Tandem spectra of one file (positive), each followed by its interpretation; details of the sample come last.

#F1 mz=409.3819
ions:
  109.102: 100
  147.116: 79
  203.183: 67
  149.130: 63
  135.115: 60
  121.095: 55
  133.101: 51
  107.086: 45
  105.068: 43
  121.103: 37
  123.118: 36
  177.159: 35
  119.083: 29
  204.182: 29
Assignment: Composition C30H49+; not identified further. RT = 8.7 min Energy setting: 20.
Fragment ions: 107.086 C8H11+; 109.102 C8H13+; 121.103 C9H13+; 123.118 C9H15+; 133.101 C10H13+; 135.115 C10H15+; 147.116 C11H15+

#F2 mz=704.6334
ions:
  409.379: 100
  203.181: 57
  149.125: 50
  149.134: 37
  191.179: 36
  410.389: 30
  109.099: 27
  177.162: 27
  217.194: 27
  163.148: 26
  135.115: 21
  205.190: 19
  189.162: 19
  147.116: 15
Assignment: Likely formula C48H78O2 ([M+NH4]+, ion C48H82NO2+). RT = 8.7 min Energy setting: 20.
Chance of each structure for C48H78O2 [M+NH4]+: CCC=CCC=CCC=CCCCCCCCC(=O)OC1CCC2(C)C3=C(CCC2C1(C)C)C1(C)CCC(C(C)CCC=C(C)C)C1(C)CC3: 7%; C=C(C)C1CCC2(C)CCC3(C)C(CCC4C5(C)CCC(OC(=O)CCCCCCCC=CCC=CCC=CCC)C(C)(C)C5CCC43C)C12: 4%; none of these: 89%
Fragment ions: 109.099 C8H13+; 147.116 C11H15+; 149.134 C11H17+; 163.148 C12H19+; 177.162 C13H21+; 189.162 C14H21+; 191.179 C14H23+; 203.181 C15H23+; 217.194 C16H25+; 409.379 C30H49+

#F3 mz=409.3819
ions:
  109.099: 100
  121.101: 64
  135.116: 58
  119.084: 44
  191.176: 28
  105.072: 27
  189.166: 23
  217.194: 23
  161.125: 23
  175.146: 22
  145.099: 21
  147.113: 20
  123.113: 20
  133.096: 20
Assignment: Composition C30H49+; not identified further. RT = 8.7 min Energy setting: 20.
Fragment ions: 105.072 C8H9+; 109.099 C8H13+; 119.084 C9H11+; 121.101 C9H13+; 135.116 C10H15+; 145.099 C11H13+; 217.194 C16H25+

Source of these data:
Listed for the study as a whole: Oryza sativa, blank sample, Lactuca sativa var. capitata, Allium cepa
Acquired on: Waters Xevo G2 Q-Tof
Run details: tissue: shoot system; organism: Houttuynia cordata
Dataset: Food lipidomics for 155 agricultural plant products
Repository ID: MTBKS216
